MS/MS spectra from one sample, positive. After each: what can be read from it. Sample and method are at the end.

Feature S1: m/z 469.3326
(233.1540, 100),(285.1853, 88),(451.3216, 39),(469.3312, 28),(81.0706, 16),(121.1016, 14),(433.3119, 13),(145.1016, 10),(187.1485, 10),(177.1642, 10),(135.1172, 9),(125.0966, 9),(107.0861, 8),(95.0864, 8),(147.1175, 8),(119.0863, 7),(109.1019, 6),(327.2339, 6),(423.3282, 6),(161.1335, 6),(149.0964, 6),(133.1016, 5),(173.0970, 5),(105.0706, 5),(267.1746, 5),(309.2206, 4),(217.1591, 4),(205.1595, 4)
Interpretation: Ion formula C30H45O4+; adduct and structure open. It comes off at 445 s.
Peak formulas, by exact mass: 469.3312 = C30H45O4+ (precursor); 451.3216 = C30H43O3+ loss of H2O; 433.3119 = C30H41O2+ loss of 2 H2O; 423.3282 = C29H43O2+ loss of CH2O2; 327.2339 = C22H31O2+; 285.1853 = C19H25O2+; 267.1746 = C19H23O+; 233.1540 = C15H21O2+; 217.1591 = C15H21O+; 205.1595 = C14H21O+; 187.1485 = C14H19+; 177.1642 = C13H21+; 173.0970 = C12H13O+; 161.1335 = C12H17+; 149.0964 = C10H13O+; 147.1175 = C11H15+; 145.1016 = C11H13+; 135.1172 = C10H15+; 133.1016 = C10H13+; 125.0966 = C8H13O+; 121.1016 = C9H13+; 119.0863 = C9H11+; 109.1019 = C8H13+; 107.0861 = C8H11+; 105.0706 = C8H9+; 95.0864 = C7H11+; 81.0706 = C6H9+

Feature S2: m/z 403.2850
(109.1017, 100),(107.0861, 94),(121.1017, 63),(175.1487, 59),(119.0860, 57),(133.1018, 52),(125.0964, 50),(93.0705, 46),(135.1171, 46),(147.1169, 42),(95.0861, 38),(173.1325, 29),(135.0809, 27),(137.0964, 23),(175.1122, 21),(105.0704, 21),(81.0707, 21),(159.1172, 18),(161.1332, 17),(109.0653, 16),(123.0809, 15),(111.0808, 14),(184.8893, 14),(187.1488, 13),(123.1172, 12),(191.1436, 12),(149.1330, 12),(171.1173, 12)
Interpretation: Ion formula C25H39O4+; adduct and structure open. It comes off at 563 s.
Peak formulas, by exact mass: 191.1436 = C13H19O+; 187.1488 = C14H19+; 175.1487 = C13H19+; 175.1122 = C12H15O+; 173.1325 = C13H17+; 171.1173 = C13H15+; 161.1332 = C12H17+; 159.1172 = C12H15+; 149.1330 = C11H17+; 147.1169 = C11H15+; 137.0964 = C9H13O+; 135.1171 = C10H15+; 135.0809 = C9H11O+; 133.1018 = C10H13+; 125.0964 = C8H13O+; 123.1172 = C9H15+; 123.0809 = C8H11O+; 121.1017 = C9H13+; 119.0860 = C9H11+; 111.0808 = C7H11O+; 109.1017 = C8H13+; 109.0653 = C7H9O+; 107.0861 = C8H11+; 105.0704 = C8H9+; 95.0861 = C7H11+; 93.0705 = C7H9+; 81.0707 = C6H9+

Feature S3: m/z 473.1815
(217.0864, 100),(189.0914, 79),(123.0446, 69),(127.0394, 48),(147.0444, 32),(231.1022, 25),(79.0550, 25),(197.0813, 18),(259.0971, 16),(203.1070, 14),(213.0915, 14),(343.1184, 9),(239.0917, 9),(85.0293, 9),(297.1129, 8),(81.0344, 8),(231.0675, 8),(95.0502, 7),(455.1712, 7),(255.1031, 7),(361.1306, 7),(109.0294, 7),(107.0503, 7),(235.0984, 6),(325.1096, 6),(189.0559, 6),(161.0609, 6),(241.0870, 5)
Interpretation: Formula only (level 4): ion C25H29O9+; adduct uncertain. It comes off at 272 s.
Peak formulas, by exact mass: 455.1712 = C25H27O8+ loss of H2O; 361.1306 = C19H21O7+; 343.1184 = C19H19O6+; 325.1096 = C19H17O5+; 297.1129 = C18H17O4+; 259.0971 = C15H15O4+; 255.1031 = C16H15O3+; 241.0870 = C15H13O3+; 239.0917 = C12H15O5+; 235.0984 = C13H15O4+; 231.1022 = C14H15O3+; 217.0864 = C13H13O3+; 213.0915 = C14H13O2+; 203.1070 = C13H15O2+; 197.0813 = C10H13O4+; 189.0914 = C12H13O2+; 189.0559 = C11H9O3+; 161.0609 = C10H9O2+; 147.0444 = C9H7O2+; 127.0394 = C6H7O3+; 123.0446 = C7H7O2+; 109.0294 = C6H5O2+; 107.0503 = C7H7O+; 95.0502 = C6H7O+; 85.0293 = C4H5O2+; 81.0344 = C5H5O+; 79.0550 = C6H7+

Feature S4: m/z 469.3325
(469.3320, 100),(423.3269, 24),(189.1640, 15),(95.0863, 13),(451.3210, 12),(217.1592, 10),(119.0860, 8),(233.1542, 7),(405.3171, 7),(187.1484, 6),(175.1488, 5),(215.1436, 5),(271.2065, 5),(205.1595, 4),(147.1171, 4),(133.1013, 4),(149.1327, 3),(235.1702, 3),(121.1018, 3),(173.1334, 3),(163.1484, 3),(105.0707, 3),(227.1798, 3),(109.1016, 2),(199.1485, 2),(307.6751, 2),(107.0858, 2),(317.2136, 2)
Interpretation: Ion formula C30H45O4+; adduct and structure open. It comes off at 414 s.
Peak formulas, by exact mass: 469.3320 = C30H45O4+ (precursor); 451.3210 = C30H43O3+ loss of H2O; 423.3269 = C29H43O2+ loss of CH2O2; 405.3171 = C29H41O+ loss of CH2O2 + H2O; 271.2065 = C19H27O+; 235.1702 = C15H23O2+; 233.1542 = C15H21O2+; 227.1798 = C17H23+; 217.1592 = C15H21O+; 215.1436 = C15H19O+; 205.1595 = C14H21O+; 199.1485 = C15H19+; 189.1640 = C14H21+; 187.1484 = C14H19+; 175.1488 = C13H19+; 173.1334 = C13H17+; 163.1484 = C12H19+; 149.1327 = C11H17+; 147.1171 = C11H15+; 133.1013 = C10H13+; 121.1018 = C9H13+; 119.0860 = C9H11+; 109.1016 = C8H13+; 107.0858 = C8H11+; 105.0707 = C8H9+; 95.0863 = C7H11+

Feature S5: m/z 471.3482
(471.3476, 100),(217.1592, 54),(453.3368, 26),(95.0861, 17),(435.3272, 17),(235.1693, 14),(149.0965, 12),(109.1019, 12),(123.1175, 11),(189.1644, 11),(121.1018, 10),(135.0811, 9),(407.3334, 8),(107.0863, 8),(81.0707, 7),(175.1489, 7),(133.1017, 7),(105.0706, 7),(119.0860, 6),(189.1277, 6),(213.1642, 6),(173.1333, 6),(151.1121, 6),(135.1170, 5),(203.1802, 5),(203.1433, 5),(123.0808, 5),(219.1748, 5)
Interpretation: Likely formula C30H46O4 ([M+H]+, ion C30H47O4+). Class: Prenol lipids. It comes off at 439 s.
Peak formulas, by exact mass: 471.3476 = C30H47O4+ (precursor); 453.3368 = C30H45O3+ loss of H2O; 435.3272 = C30H43O2+ loss of 2 H2O; 407.3334 = C29H43O+ loss of CH2O2 + H2O; 235.1693 = C15H23O2+; 219.1748 = C15H23O+; 217.1592 = C15H21O+; 213.1642 = C16H21+; 203.1802 = C15H23+; 203.1433 = C14H19O+; 189.1644 = C14H21+; 189.1277 = C13H17O+; 175.1489 = C13H19+; 173.1333 = C13H17+; 151.1121 = C10H15O+; 149.0965 = C10H13O+; 135.1170 = C10H15+; 135.0811 = C9H11O+; 133.1017 = C10H13+; 123.1175 = C9H15+; 123.0808 = C8H11O+; 121.1018 = C9H13+; 119.0860 = C9H11+; 109.1019 = C8H13+; 107.0863 = C8H11+; 105.0706 = C8H9+; 95.0861 = C7H11+; 81.0707 = C6H9+
Structure candidates for C30H46O4 [M+H]+, most likely first: enoxolone, CC1(C(=O)O)CCC2(C)CCC3(C)C(=CC(=O)C4C5(C)CCC(O)C(C)(C)C5CCC43C)C2C1, p=0.27; CC(=CCCC(CO)C1CCC2(C)C3=C(CCC12C)C1(C)CCC(=O)C(C)(C)C1CC3)C(=O)O, p=0.14; CC1(C)CCC2(O)CCC3(C)C(C(=O)CC4C5(C)CC(=CO)C(=O)C(C)(C)C5CCC43C)C2C1, p=0.08; CC(C)(O)C1CCC2(C)C1C(=O)CC1(C)C2CCC2C3(C)CCC(=O)C(C)(C)C3C(=O)CC21C, p=0.06; none of these, p=0.45

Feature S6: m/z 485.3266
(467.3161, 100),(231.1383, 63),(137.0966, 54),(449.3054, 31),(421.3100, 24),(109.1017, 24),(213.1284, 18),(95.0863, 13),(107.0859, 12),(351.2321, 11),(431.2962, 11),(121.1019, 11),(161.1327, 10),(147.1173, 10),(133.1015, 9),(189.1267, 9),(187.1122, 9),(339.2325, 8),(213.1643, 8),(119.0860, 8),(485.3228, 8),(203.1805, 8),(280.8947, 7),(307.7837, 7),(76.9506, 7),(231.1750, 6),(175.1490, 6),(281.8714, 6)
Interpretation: Ion formula C30H45O5+; adduct and structure open. It comes off at 374 s.
Peak formulas, by exact mass: 485.3228 = C30H45O5+ (precursor); 467.3161 = C30H43O4+ loss of H2O; 449.3054 = C30H41O3+ loss of 2 H2O; 431.2962 = C30H39O2+ loss of 3 H2O; 351.2321 = C24H31O2+; 339.2325 = C23H31O2+; 231.1750 = C16H23O+; 231.1383 = C15H19O2+; 213.1643 = C16H21+; 213.1284 = C15H17O+; 203.1805 = C15H23+; 187.1122 = C13H15O+; 175.1490 = C13H19+; 161.1327 = C12H17+; 147.1173 = C11H15+; 137.0966 = C9H13O+; 133.1015 = C10H13+; 121.1019 = C9H13+; 119.0860 = C9H11+; 109.1017 = C8H13+; 107.0859 = C8H11+; 95.0863 = C7H11+

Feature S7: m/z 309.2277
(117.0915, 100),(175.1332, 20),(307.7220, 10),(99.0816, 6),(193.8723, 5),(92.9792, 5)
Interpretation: Likely formula C15H32O6 ([M+H]+, ion C15H33O6+). Class: Organooxygen compounds. It comes off at 220 s.
Peak formulas, by exact mass: 175.1332 = C9H19O3+; 117.0915 = C6H13O2+; 99.0816 = C6H11O+
Structure candidates for C15H32O6 [M+H]+, most likely first: PPG (5), CC(O)COC(C)COC(C)COC(C)COC(C)CO, p=0.20; OCCCOCCCOCCCOCCCOCCCO, p=0.10; CC(O)COCC(C)OC(C)COCC(C)OC(C)CO, p=0.08; CC(O)COC(C)COCC(C)OCC(C)OCC(C)O, p=0.05; CC(O)COCC(C)OCC(C)OCC(C)OCC(C)O (in silico), p=0.03; none of these, p=0.54

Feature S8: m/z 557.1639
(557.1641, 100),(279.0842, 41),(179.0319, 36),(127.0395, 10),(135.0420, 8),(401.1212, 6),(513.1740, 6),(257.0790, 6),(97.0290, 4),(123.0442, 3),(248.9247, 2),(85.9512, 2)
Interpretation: Ion formula C26H30NaO12+; adduct and structure open. It comes off at 227 s.
Peak formulas, by exact mass: 557.1641 = C26H30NaO12+ (precursor); 513.1740 = C25H30NaO10+ loss of CO2; 401.1212 = C19H22NaO8+; 279.0842 = C12H16NaO6+; 257.0790 = C13H14NaO4+; 179.0319 = C7H8NaO4+; 135.0420 = C6H8NaO2+; 127.0395 = C6H7O3+; 123.0442 = C7H7O2+; 97.0290 = C5H5O2+

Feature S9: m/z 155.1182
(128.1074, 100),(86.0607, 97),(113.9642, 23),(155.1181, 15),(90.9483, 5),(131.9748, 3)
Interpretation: Likely formula C8H14N2O ([M+H]+, ion C8H15N2O+). It comes off at 184 s.
Peak formulas, by exact mass: 155.1181 = C8H15N2O+ (precursor); 128.1074 = C7H14NO+ loss of HCN; 86.0607 = C4H8NO+ loss of C4H7N
Structure candidates for C8H14N2O [M+H]+, most likely first: 4-propan-2-ylmorpholine-3-carbonitrile, CC(C)N1CCOCC1C#N, p=0.14; 2-methyl-2-morpholin-4-ylpropanenitrile, CC(C)(C#N)N1CCOCC1, p=0.03; none of these, p=0.83

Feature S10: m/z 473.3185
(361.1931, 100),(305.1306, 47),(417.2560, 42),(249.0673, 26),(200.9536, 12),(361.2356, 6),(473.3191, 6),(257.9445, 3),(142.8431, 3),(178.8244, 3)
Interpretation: Likely formula C29H45O3P ([M+H]+, ion C29H46O3P+). Class: Benzene and substituted derivatives. It comes off at 628 s.
Peak formulas, by exact mass: 473.3191 = C29H46O3P+ (precursor); 417.2560 = C25H38O3P+ loss of C4H8; 361.1931 = C21H30O3P+; 305.1306 = C17H22O3P+
Structure candidates for C29H45O3P [M+H]+, most likely first: CC(C)(C)c1ccc(OP(C)(=O)Oc2ccc(C(C)(C)C)cc2C(C)(C)C)c(C(C)(C)C)c1, p=0.25; bis(2,4-ditert-butylphenyl) methyl phosphite, COP(Oc1ccc(C(C)(C)C)cc1C(C)(C)C)Oc1ccc(C(C)(C)C)cc1C(C)(C)C, p=0.14; Cc1cc(C(C)(C)C)c(OP(O)Oc2ccc(C(C)(C)C)cc2C(C)(C)C)c(C(C)(C)C)c1, p=0.11; none of these, p=0.50

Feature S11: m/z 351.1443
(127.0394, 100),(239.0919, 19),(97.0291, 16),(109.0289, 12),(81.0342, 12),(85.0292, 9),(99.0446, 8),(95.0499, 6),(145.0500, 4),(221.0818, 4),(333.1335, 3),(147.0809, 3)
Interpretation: Ion formula C18H23O7+; adduct and structure open. Class: Saccharolipids. It comes off at 271 s.
Peak formulas, by exact mass: 239.0919 = C12H15O5+; 145.0500 = C6H9O4+; 127.0394 = C6H7O3+; 109.0289 = C6H5O2+; 99.0446 = C5H7O2+; 97.0291 = C5H5O2+; 95.0499 = C6H7O+; 85.0292 = C4H5O2+; 81.0342 = C5H5O+

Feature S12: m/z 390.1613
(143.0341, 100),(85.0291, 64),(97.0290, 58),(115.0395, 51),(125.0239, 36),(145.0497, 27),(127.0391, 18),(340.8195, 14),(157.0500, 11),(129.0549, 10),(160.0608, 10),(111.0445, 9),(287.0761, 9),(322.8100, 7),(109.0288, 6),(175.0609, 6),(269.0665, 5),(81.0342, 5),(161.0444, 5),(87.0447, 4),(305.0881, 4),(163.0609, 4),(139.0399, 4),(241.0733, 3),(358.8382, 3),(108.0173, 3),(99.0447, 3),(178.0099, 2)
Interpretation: Likely formula C13H24O12 ([M+NH4]+, ion C13H28NO12+). It comes off at 38 s.
Peak formulas, by exact mass: 287.0761 = C12H15O8+; 175.0609 = C7H11O5+; 161.0444 = C6H9O5+; 160.0608 = C6H10NO4+; 157.0500 = C7H9O4+; 145.0497 = C6H9O4+; 143.0341 = C6H7O4+; 129.0549 = C6H9O3+; 127.0391 = C6H7O3+; 125.0239 = C6H5O3+; 115.0395 = C5H7O3+; 111.0445 = C6H7O2+; 109.0288 = C6H5O2+; 97.0290 = C5H5O2+; 87.0447 = C4H7O2+; 85.0291 = C4H5O2+; 81.0342 = C5H5O+

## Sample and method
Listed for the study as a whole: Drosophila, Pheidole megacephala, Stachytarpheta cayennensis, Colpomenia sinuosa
Mass spectrometer: Q Exactive
This injection: latitude and longitude as deposited: 21.63 N, 158.05 W; method: C18 reverse phase, positive mode, Q Exactive; extract: methanol-water (7:3)
Study: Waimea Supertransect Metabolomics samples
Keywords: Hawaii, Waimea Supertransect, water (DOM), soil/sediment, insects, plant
